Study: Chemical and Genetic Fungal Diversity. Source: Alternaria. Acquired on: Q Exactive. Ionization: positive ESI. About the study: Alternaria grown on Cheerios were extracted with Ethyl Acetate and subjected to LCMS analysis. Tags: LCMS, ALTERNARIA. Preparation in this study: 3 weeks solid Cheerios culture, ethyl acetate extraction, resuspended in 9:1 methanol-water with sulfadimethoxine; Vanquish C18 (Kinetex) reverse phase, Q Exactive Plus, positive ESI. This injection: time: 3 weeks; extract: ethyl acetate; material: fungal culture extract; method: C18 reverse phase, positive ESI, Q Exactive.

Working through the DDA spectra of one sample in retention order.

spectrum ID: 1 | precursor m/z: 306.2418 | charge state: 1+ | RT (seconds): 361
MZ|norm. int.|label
55.0544|147|C4H7+
57.0700|55|C4H9+
67.0542|137|C5H7+
69.0698|212|C5H9+
70.0650|43|
79.0539|41|C6H7+
81.0697|202|C6H9+
83.0852|129|C6H11+
86.0597|43|
93.0697|86|C7H9+
95.0852|231|C7H11+
97.1010|56|C7H13+
98.0597|348|
105.0696|39|
107.0851|57|C8H11+
109.1008|112|C8H13+
111.0802|89|C7H11O+
112.0758|42|
113.0593|102|C6H9O2+
114.0627|63|
119.0850|47|C9H11+
121.1007|59|C9H13+
123.1164|43|C9H15+
137.0593|67|C8H9O2+
145.1012|43|C11H13+
147.1162|39|
170.1171|146|C9H16NO2+
189.1268|1000|C13H17O+
190.1302|74|
196.1694|41|C12H22NO+
201.1629|96|C15H21+
208.1689|43|C13H22NO+ (loss of C6H10O)
214.1070|84|
222.1851|42|C14H24NO+ (loss of C5H8O)
236.1996|40|C15H26NO+ (loss of C4H6O)
261.1841|129|C17H25O2+ (loss of C2H7N)
ID: Ion formula C19H32NO2+; adduct and structure open.

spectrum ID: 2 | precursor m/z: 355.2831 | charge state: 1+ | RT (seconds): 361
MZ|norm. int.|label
55.0544|160|C4H7+
57.0700|176|C4H9+
67.0542|559|C5H7+
69.0698|361|C5H9+
71.0854|116|C5H11+
79.0540|126|C6H7+
81.0697|997|C6H9+
83.0853|370|C6H11+
91.0540|113|C7H7+
93.0697|240|C7H9+
95.0853|1000|C7H11+
97.0646|113|C6H9O+
97.1010|323|C7H13+
105.0696|105|C8H9+
107.0853|244|C8H11+
109.1009|666|C8H13+
111.1166|105|C8H15+
119.0853|162|C9H11+
121.1009|413|C9H13+
123.1165|396|C9H15+
133.1009|271|C10H13+
135.1165|255|C10H15+
137.1322|206|C10H17+
147.1164|210|C11H15+
149.1321|271|C11H17+
151.1477|123|C11H19+
161.1320|274|C12H17+
163.1476|252|C12H19+
165.1634|127|C12H21+
175.1477|221|C13H19+
179.1790|97|C13H23+
189.1634|111|C14H21+
245.2258|754|C18H29+
263.2363|823|C18H31O+ (loss of C3H8O3)
337.2727|528|C21H37O3+ (loss of H2O)
355.2831|101|C21H39O4+ (precursor)
ID: Ion formula C21H39O4+; adduct and structure open.

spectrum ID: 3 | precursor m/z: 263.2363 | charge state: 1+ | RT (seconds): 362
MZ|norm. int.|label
55.0544|86|C4H7+
57.0700|141|C4H9+
67.0542|595|C5H7+
69.0698|153|C5H9+
71.0854|112|C5H11+
79.0540|112|C6H7+
81.0697|923|C6H9+
83.0853|188|C6H11+
85.1009|53|C6H13+
91.0539|99|C7H7+
93.0696|187|C7H9+
95.0853|937|C7H11+
97.0645|90|C6H9O+
97.1009|116|C7H13+
99.0802|85|C6H11O+
105.0696|84|C8H9+
107.0852|160|C8H11+
109.1009|629|C8H13+
111.0801|61|C7H11O+
119.0852|131|C9H11+
121.1008|240|C9H13+
123.1165|322|C9H15+
133.1008|211|C10H13+
135.1165|157|C10H15+
137.1321|144|C10H17+
147.1163|154|C11H15+
149.1321|149|C11H17+
151.1477|144|C11H19+
161.1320|179|C12H17+
163.1476|141|C12H19+
165.1633|166|C12H21+ (loss of C6H10O)
175.1476|132|C13H19+ (loss of C5H12O)
179.1790|74|C13H23+ (loss of C5H8O)
189.1633|62|C14H21+ (loss of C4H10O)
245.2257|514|C18H29+ (loss of H2O)
263.2362|1000|C18H31O+ (precursor)
ID: Ion formula C18H31O+; adduct and structure open.

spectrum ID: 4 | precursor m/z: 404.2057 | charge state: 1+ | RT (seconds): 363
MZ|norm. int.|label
57.0701|125|C4H9+
69.0698|179|C5H9+
81.0697|378|C6H9+
83.0854|197|C6H11+
86.0599|134|
91.0539|181|C7H7+
93.0699|244|C7H9+
95.0853|479|C7H11+
97.1010|126|C7H13+
105.0696|273|C8H9+
107.0855|257|C8H11+
109.1010|343|C8H13+
119.0851|317|C9H11+
121.1011|298|C9H13+
123.1164|186|C9H15+
133.1006|223|C10H13+
135.0801|1000|C9H11O+
135.1163|180|C10H15+
145.1008|255|C11H13+
147.1165|390|C11H15+
149.0594|290|C9H9O2+
156.1012|149|C8H14NO2+
159.1164|163|C12H15+
161.0956|124|C11H13O+
161.1322|240|C12H17+
163.1478|163|C12H19+
168.1010|122|C9H14NO2+
172.0965|167|C8H14NO3+
173.1316|133|C13H17+
187.1481|178|C14H19+
191.1060|138|C12H15O2+
200.0908|130|C9H14NO4+
214.1064|157|C10H16NO4+
363.1294|263|
385.2562|175|
386.2317|129|
ID: C22H30NO6+; most likely C22H26O6 as [M+NH4]+. No structure assigned.

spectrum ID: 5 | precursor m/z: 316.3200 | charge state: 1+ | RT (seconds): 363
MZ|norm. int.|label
57.0700|90|C4H9+
70.0650|37|
71.0854|65|C5H11+
85.1009|42|C6H13+
88.0754|120|
102.0911|10|
106.0860|309|
225.1636|6|
243.1733|9|
298.3088|7|
316.3199|1000|C19H42NO2+ (precursor)
ID: Ion formula C19H42NO2+; adduct and structure open.
